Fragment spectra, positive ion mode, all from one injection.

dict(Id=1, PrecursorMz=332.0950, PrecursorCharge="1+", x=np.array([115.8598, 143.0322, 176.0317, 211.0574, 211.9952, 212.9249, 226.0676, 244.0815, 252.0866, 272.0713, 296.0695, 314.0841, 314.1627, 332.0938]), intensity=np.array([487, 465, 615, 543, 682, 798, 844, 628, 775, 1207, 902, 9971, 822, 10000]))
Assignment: C11H19NO9, seen as [M+Na]+. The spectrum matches N-acetylneuraminate, CC(=O)NC1C(O)CC(O)(C(=O)O)OC1C(O)C(O)CO (MSI level 2). Regioisomers cannot be ruled out by MS2. Compound class: Organooxygen compounds. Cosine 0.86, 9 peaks. Elutes at 0.8 min.
Assigned peaks: m/z 332.0938 precursor; m/z 314.0841 C11H17NNaO8+ loss of H2O; m/z 244.0815 C10H14NO6+ loss of CH5NaO3; m/z 226.0676 C8H13NNaO5+; m/z 211.0574 C8H12NaO5+; m/z 143.0322 C4H8NaO4+

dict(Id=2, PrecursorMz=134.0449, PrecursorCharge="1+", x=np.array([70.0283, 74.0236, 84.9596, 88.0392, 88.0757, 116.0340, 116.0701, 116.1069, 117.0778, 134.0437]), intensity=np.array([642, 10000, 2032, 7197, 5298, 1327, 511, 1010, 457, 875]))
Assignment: C4H7NO4, seen as [M+H]+; assigned to Aspartic acid, NC(CC(=O)O)C(=O)O. Class: Carboxylic acids and derivatives. Elutes at 0.7 min.
Assigned peaks: m/z 134.0437 precursor; m/z 116.0340 C4H6NO3+ loss of H2O; m/z 88.0392 C3H6NO2+ loss of CH2O2; m/z 74.0236 C2H4NO2+ loss of C2H4O2; m/z 70.0283 C3H4NO+ loss of CH2O2 + H2O
Ranked candidates for C4H7NO4 [M+H]+: Aspartic acid, NC(CC(=O)O)C(=O)O (94%); none of these (6%)

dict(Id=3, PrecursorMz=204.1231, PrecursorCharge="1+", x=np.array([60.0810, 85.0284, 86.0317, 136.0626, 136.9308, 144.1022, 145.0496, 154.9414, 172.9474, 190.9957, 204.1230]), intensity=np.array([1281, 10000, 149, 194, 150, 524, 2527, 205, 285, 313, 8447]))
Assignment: Level 2: Acetylcarnitine | C9H18NO4 | [M]+ | O(C(C)=O)C(CC(=O)O)C[N+](C)(C)C. (Fatty Acyls). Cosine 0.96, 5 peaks. Elutes at 1.0 min.
Assigned peaks: m/z 204.1230 precursor; m/z 145.0496 C6H9O4+ (piece *CC(CC(=O)O)OC(C)=O); m/z 144.1022 C7H14NO2+ loss of C2H4O2; m/z 85.0284 C4H5O2+ acylcarnitine marker; m/z 60.0810 C3H10N+ protonated trimethylamine

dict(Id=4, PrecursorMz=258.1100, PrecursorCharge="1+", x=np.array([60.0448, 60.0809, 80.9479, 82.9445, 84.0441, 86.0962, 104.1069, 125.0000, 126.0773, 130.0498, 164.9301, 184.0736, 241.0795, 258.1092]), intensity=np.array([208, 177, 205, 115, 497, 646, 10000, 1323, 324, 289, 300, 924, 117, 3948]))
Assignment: [M+H]+, C8H20NO6P, C[N+](C)(C)CCOP(=O)([O-])OCC(O)CO, Glycero-3-phosphocholine [level 2]. Class: Lipids and lipid-like molecules / Glycerophospholipids. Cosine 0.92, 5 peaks. Elutes at 0.7 min.
Assigned peaks: m/z 258.1092 precursor; m/z 184.0736 C5H15NO4P+ loss of C3H6O2; m/z 125.0000 C2H6O4P+; m/z 104.1069 C5H14NO+; m/z 86.0962 C5H12N+; m/z 60.0809 C3H10N+

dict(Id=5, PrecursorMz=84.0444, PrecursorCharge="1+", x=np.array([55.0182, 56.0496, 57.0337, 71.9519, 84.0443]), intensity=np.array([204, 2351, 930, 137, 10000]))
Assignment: Composition C4H6NO+; not identified further. Possibly formed in the source. Elutes at 0.6 min.
Assigned peaks: m/z 84.0443 precursor; m/z 57.0337 C3H5O+ loss of HCN; m/z 56.0496 C3H6N+ loss of CO; m/z 55.0182 C3H3O+ loss of CH3N

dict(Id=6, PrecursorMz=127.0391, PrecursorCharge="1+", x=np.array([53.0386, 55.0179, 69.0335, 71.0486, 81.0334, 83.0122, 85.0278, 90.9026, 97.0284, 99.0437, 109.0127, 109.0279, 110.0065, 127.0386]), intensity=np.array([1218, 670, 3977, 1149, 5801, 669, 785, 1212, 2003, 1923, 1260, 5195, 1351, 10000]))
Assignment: Composition C6H7O3+; not identified further. Elutes at 0.6 min.
Assigned peaks: m/z 127.0386 precursor; m/z 109.0279 C6H5O2+ loss of H2O; m/z 99.0437 C5H7O2+ loss of CO; m/z 97.0284 C5H5O2+ loss of CH2O; m/z 85.0278 C4H5O2+ loss of C2H2O; m/z 83.0122 C4H3O2+ loss of C2H4O; m/z 81.0334 C5H5O+ loss of CH2O2; m/z 71.0486 C4H7O+ loss of C2O2; m/z 69.0335 C4H5O+ loss of C2H2O2; m/z 55.0179 C3H3O+ loss of C3H4O2; m/z 53.0386 C4H5+ loss of C2H2O3

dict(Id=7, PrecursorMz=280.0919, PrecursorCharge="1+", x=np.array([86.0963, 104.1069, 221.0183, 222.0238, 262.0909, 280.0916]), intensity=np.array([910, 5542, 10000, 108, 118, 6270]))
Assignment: C8H20NO6P, seen as [M+Na]+; assigned to Glycero-3-phosphocholine, C[N+](C)(C)CCOP(=O)([O-])OCC(O)CO. Class: Glycerophospholipids. Elutes at 0.6 min.
Assigned peaks: m/z 280.0916 precursor; m/z 221.0183 C5H11NaO6P+ (piece *CCOP(=O)([O-])OCC(O)CO); m/z 104.1069 C5H14NO+ choline; m/z 86.0963 C5H12N+
Ranked candidates for C8H20NO6P [M+Na]+: Glycero-3-phosphocholine, C[N+](C)(C)CCOP(=O)([O-])OCC(O)CO (98%); none of these (2%)

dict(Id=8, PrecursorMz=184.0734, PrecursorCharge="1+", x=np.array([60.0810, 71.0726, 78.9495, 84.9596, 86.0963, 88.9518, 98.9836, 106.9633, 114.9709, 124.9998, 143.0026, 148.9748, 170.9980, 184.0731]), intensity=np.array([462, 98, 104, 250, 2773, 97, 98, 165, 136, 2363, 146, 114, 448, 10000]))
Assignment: Putatively Phosphocholine (C5H14NO4P, [M+H]+): C[N+](C)(C)CCOP(=O)([O-])O. Belongs to Organic nitrogen compounds > Organonitrogen compounds. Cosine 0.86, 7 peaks. Elutes at 0.9 min.
Assigned peaks: m/z 184.0731 precursor; m/z 124.9998 C2H6O4P+ loss of C3H9N; m/z 98.9836 H4O4P+ loss of C5H11N; m/z 86.0963 C5H12N+ loss of H3PO4; m/z 60.0810 C3H10N+ protonated trimethylamine

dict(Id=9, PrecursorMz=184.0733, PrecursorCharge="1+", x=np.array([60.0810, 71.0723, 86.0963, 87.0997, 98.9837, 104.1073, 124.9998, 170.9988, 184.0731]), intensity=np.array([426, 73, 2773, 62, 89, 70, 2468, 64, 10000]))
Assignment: Composition C5H15NO4P+; not identified further. Possibly formed in the source. Elutes at 0.7 min.
Assigned peaks: m/z 184.0731 precursor; m/z 124.9998 C2H6O4P+ loss of C3H9N; m/z 86.0963 C5H12N+ loss of H3PO4; m/z 60.0810 C3H10N+

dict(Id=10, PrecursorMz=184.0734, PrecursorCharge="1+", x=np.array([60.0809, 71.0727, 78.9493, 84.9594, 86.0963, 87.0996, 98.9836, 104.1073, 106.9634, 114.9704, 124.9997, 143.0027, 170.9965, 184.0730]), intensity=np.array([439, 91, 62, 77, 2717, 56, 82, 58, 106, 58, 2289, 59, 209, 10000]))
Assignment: Neutral formula C5H14NO4P ([M+H]+); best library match Phosphocholine, SMILES C[N+](C)(C)CCOP(=O)([O-])O. Compound class: Organic nitrogen compounds > Organonitrogen compounds. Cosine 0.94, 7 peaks. Elutes at 0.8 min.
Assigned peaks: m/z 184.0730 precursor; m/z 124.9997 C2H6O4P+ loss of C3H9N; m/z 104.1073 C5H14NO+ choline; m/z 98.9836 H4O4P+ loss of C5H11N; m/z 86.0963 C5H12N+ loss of H3PO4; m/z 60.0809 C3H10N+ protonated trimethylamine

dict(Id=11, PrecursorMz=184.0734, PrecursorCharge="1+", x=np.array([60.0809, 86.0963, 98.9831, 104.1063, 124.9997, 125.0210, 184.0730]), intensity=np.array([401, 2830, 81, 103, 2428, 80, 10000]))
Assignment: Composition C5H15NO4P+; not identified further. Possibly formed in the source. Elutes at 0.7 min.
Assigned peaks: m/z 184.0730 precursor; m/z 124.9997 C2H6O4P+ loss of C3H9N; m/z 86.0963 C5H12N+ loss of H3PO4; m/z 60.0809 C3H10N+

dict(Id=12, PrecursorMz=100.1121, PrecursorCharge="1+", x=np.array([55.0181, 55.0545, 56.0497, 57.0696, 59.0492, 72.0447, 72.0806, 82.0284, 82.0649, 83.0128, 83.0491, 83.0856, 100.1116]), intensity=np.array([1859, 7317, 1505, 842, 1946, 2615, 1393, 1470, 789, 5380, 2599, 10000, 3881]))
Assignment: Ion C6H14N+, likely [M+H]+ of C6H13N; structure open. Class: Organonitrogen compounds. Elutes at 1.0 min.
Assigned peaks: m/z 100.1116 precursor; m/z 83.0856 C6H11+ loss of NH3; m/z 72.0806 C4H10N+ loss of C2H4; m/z 57.0696 C4H9+ loss of C2H5N; m/z 56.0497 C3H6N+ loss of C3H8; m/z 55.0545 C4H7+ loss of C2H7N
Ranked candidates for C6H13N [M+H]+: Cyclohexylamine, NC1CCCCC1 (40%); none of these (60%)

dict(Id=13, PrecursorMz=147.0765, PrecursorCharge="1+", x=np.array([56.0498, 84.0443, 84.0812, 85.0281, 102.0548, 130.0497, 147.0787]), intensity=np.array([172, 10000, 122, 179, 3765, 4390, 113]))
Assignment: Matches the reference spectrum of Glutamine. Formula C5H10N2O3, ion [M+H]+, structure N=C(O)CCC(N)C(=O)O. Isomers are not excluded. Belongs to Organic acids and derivatives / Carboxylic acids and derivatives. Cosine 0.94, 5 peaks. Elutes at 0.7 min.
Assigned peaks: m/z 130.0497 C5H8NO3+ loss of NH3; m/z 102.0548 C4H8NO2+ loss of CH3NO; m/z 85.0281 C4H5O2+ loss of CH6N2O; m/z 84.0443 C4H6NO+ loss of CH5NO2; m/z 56.0498 C3H6N+ loss of C2H5NO3

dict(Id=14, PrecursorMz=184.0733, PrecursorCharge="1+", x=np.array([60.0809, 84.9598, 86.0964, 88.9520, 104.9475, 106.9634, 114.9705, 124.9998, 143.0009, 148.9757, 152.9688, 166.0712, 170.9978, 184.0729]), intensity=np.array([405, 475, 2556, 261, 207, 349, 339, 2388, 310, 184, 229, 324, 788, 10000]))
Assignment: Composition C5H15NO4P+; not identified further. Class: Organonitrogen compounds. Elutes at 1.0 min.
Assigned peaks: m/z 184.0729 precursor; m/z 124.9998 C2H6O4P+ loss of C3H9N; m/z 86.0964 C5H12N+ loss of H3PO4; m/z 60.0809 C3H10N+

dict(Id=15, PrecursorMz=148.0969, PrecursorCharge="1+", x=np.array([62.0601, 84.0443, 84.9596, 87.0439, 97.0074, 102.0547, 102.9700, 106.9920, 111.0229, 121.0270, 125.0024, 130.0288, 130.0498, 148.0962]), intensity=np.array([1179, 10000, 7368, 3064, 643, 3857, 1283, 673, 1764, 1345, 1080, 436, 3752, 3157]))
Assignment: Composition C6H14NO3+; not identified further. Elutes at 0.8 min.
Assigned peaks: m/z 148.0962 precursor; m/z 102.0547 C4H8NO2+ loss of C2H6O; m/z 87.0439 C4H7O2+ loss of C2H7NO; m/z 84.0443 C4H6NO+ loss of C2H8O2; m/z 62.0601 C2H8NO+ loss of C4H6O2

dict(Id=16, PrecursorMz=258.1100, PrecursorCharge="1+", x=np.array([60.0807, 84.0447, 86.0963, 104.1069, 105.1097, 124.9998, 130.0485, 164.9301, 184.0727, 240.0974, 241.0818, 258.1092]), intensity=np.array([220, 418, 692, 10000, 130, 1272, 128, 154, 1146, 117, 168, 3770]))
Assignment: [M+H]+ of Glycero-3-phosphocholine (C8H20NO6P); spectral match. C[N+](C)(C)CCOP(=O)([O-])OCC(O)CO. (Lipids and lipid-like molecules > Glycerophospholipids). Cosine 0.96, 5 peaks. Elutes at 0.7 min.
Assigned peaks: m/z 258.1092 precursor; m/z 184.0727 C5H15NO4P+ loss of C3H6O2; m/z 124.9998 C2H6O4P+; m/z 104.1069 C5H14NO+; m/z 86.0963 C5H12N+; m/z 60.0807 C3H10N+

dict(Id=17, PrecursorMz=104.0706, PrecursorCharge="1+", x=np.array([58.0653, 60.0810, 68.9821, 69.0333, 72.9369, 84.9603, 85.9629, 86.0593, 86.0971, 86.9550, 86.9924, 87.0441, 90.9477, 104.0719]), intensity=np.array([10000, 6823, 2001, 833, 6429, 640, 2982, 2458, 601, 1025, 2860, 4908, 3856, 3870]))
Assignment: Ion C4H10NO2+, likely [M+H]+ of C4H9NO2; structure open. Elutes at 0.9 min.
Assigned peaks: m/z 87.0441 C4H7O2+ loss of NH3; m/z 86.0593 C4H8NO+ loss of H2O; m/z 69.0333 C4H5O+ loss of H2O + NH3; m/z 60.0810 C3H10N+ loss of CO2; m/z 58.0653 C3H8N+ loss of CH2O2
Ranked candidates for C4H9NO2 [M+H]+: 2-aminobutyric acid, CCC(N)C(=O)O (24%); Dimethylglycine, CN(C)CC(=O)O (5%); none of these (71%)

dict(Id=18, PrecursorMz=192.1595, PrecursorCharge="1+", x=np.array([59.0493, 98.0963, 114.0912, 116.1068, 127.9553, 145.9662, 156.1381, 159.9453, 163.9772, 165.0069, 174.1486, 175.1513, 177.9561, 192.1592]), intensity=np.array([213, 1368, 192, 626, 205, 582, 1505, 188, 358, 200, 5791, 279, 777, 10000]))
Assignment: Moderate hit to Triisopropanolamine, CC(O)CN(CC(C)O)CC(C)O; C9H21NO3 as [M+H]+. The formula is firmer than the structure. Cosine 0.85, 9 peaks. Elutes at 1.0 min.
Assigned peaks: m/z 192.1592 precursor; m/z 174.1486 C9H20NO2+ loss of H2O; m/z 156.1381 C9H18NO+ loss of 2 H2O; m/z 116.1068 C6H14NO+ loss of C3H8O2; m/z 114.0912 C6H12NO+ loss of C3H10O2; m/z 98.0963 C6H12N+ loss of C3H10O3; m/z 59.0493 C3H7O+

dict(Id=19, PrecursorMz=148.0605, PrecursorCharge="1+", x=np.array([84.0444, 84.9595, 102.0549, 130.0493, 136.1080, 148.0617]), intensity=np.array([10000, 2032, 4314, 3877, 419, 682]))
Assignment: C5H9NO4, seen as [M+H]+; assigned to glutamic acid, NC(CCC(=O)O)C(=O)O. Class: Carboxylic acids and derivatives. Elutes at 0.7 min.
Assigned peaks: m/z 148.0617 precursor; m/z 130.0493 C5H8NO3+ loss of H2O; m/z 102.0549 C4H8NO2+ loss of CH2O2; m/z 84.0444 C4H6NO+ loss of CH2O2 + H2O
Ranked candidates for C5H9NO4 [M+H]+: glutamic acid, NC(CCC(=O)O)C(=O)O (92%); none of these (8%)

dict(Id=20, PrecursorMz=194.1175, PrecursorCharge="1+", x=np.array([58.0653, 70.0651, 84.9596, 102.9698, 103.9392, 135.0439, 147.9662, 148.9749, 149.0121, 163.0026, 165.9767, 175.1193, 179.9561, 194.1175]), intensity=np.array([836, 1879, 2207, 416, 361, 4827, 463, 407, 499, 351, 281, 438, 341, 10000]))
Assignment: Composition C11H16NO2+; not identified further. Elutes at 0.9 min.
Assigned peaks: m/z 194.1175 precursor; m/z 135.0439 C8H7O2+ loss of C3H9N; m/z 70.0651 C4H8N+; m/z 58.0653 C3H8N+
Ranked candidates for C11H16NO2 [M]+: (4-carboxyphenyl)methyl-trimethylazanium, C[N+](C)(C)Cc1ccc(C(=O)O)cc1 (52%); (3-carboxyphenyl)methyl-trimethylazanium, C[N+](C)(C)Cc1cccc(C(=O)O)c1 (5%); none of these (43%)

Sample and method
Organism: Mus musculus
MS platform: Q Exactive HF
Study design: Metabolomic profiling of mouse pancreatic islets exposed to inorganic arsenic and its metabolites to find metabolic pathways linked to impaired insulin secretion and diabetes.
Material: pancreatic islets
Dataset: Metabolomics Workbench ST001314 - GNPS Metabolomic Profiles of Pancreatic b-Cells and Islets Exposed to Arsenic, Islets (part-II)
